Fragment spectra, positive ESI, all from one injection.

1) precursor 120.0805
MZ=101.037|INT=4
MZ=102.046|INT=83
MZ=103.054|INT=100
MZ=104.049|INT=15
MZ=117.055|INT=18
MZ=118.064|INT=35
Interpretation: The ion is C8H10N+. Confidence 1.00. Elutes at 3.1 min.
Peak formulas, by exact mass: 103.054: C8H7+

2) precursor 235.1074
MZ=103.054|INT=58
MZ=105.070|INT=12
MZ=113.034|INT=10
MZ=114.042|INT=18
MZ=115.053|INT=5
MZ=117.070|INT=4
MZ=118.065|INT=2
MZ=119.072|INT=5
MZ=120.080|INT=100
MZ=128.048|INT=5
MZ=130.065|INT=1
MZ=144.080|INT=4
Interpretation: C12H15N2O3+; most likely C12H14N2O3 as [M+H]+. No structure assigned. Likely class: Carboxylic acids and derivatives. Confidence 0.98. Elutes at 5.3 min.
Peak formulas, by exact mass: 103.054: C8H7+; 105.070: C8H9+; 113.034: C4H5N2O2+; 115.053: C9H7+; 117.070: C9H9+; 120.080: C8H10N+; 128.048: C9H6N+
Chance of each structure for C12H14N2O3 [M+H]+: CYCLO(-PHE-SER), O=C1NC(Cc2ccccc2)C(=O)NC1CO: 43%; 6-benzyl-3-hydroxy-3-methylpiperazine-2,5-dione, CC1(O)NC(=O)C(Cc2ccccc2)NC1=O: 6%; NC(CO)C1=NC(Cc2ccccc2)C(=O)O1 (in silico): 3%; other: 48%

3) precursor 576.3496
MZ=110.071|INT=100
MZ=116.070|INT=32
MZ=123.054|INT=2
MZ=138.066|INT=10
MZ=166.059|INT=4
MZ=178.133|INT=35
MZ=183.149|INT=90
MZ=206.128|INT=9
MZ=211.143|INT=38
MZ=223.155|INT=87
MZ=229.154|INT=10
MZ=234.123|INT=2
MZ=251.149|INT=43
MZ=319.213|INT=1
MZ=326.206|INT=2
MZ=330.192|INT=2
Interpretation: The ion is C28H46N7O6+. Likely class: Polypeptides. Confidence 1.00. Elutes at 7.2 min.
Peak formulas, by exact mass: 110.071: C5H8N3+; 116.070: C5H10NO2+; 138.066: C6H8N3O+; 178.133: C10H16N3+; 183.149: C10H19N2O+; 206.128: C11H16N3O+; 211.143: C11H19N2O2+; 229.154: C11H21N2O3+

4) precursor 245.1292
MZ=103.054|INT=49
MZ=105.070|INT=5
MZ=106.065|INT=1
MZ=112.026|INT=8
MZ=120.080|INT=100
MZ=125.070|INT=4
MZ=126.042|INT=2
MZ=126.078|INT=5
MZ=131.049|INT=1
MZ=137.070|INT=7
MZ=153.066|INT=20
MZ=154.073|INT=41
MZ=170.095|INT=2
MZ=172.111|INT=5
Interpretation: The ion is C14H17N2O2+. Likely class: Carboxylic acids and derivatives. Confidence 1.00. Elutes at 7.6 min.
Peak formulas, by exact mass: 103.054: C8H7+; 105.070: C8H9+; 120.080: C8H10N+; 125.070: C6H9N2O+; 137.070: C7H9N2O+; 153.066: C7H9N2O2+; 172.111: C12H14N+

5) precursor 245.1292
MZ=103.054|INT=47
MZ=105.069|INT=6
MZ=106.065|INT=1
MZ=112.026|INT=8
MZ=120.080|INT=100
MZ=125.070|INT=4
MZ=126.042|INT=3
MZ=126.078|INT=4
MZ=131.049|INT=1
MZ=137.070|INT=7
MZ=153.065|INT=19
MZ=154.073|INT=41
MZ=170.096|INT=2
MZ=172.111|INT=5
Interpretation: The ion is C14H17N2O2+. Likely class: Carboxylic acids and derivatives. Confidence 1.00. Elutes at 7.7 min.
Peak formulas, by exact mass: 103.054: C8H7+; 105.069: C8H9+; 120.080: C8H10N+; 125.070: C6H9N2O+; 137.070: C7H9N2O+; 153.065: C7H9N2O2+; 172.111: C12H14N+

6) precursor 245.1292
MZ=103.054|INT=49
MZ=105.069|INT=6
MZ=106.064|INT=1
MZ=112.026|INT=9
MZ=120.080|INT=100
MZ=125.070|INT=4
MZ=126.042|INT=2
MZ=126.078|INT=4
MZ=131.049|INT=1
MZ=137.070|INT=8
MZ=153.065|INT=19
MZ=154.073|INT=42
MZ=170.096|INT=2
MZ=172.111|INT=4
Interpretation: The ion is C14H17N2O2+. Likely class: Carboxylic acids and derivatives. Confidence 1.00. Elutes at 7.7 min.
Peak formulas, by exact mass: 103.054: C8H7+; 105.069: C8H9+; 120.080: C8H10N+; 125.070: C6H9N2O+; 137.070: C7H9N2O+; 153.065: C7H9N2O2+; 172.111: C12H14N+

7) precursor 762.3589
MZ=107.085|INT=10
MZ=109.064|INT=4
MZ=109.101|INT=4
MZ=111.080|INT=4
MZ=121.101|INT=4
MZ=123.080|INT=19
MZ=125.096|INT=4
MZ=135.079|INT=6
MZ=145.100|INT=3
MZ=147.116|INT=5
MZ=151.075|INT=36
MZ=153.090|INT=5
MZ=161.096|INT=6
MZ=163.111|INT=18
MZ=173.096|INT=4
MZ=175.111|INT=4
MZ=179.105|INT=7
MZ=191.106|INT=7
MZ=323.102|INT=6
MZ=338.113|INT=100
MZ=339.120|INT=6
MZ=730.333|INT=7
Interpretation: C41H52N3O11+; most likely C41H51N3O11 as [M+H]+. No structure assigned. Confidence 0.91. Elutes at 13.8 min.
Peak formulas, by exact mass: 107.085: C8H11+; 109.064: C7H9O+; 109.101: C8H13+; 123.080: C8H11O+; 135.079: C9H11O+; 147.116: C11H15+; 151.075: C9H11O2+; 153.090: C9H13O2+; 161.096: C11H13O+; 163.111: C11H15O+; 175.111: C12H15O+; 179.105: C11H15O2+; 191.106: C12H15O2+; 323.102: C18H15N2O4+; 338.113: C18H16N3O4+; 339.120: C20H19O5+; 730.333: C40H48N3O10+

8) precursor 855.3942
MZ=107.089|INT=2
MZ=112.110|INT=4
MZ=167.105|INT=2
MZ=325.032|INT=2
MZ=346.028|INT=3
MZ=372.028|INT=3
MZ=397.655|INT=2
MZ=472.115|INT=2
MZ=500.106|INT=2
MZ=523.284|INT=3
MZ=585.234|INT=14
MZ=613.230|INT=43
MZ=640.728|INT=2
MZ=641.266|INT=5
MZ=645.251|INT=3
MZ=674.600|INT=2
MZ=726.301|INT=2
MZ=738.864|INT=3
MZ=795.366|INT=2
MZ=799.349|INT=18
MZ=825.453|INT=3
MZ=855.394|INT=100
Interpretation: No annotation. Elutes at 14.9 min.

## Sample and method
Organism listed for the study: Environmental
Instrument: Agilent 6545 LC/Q-TOF
Treatment: Rifabutin
Medium: GAM medium
Dataset: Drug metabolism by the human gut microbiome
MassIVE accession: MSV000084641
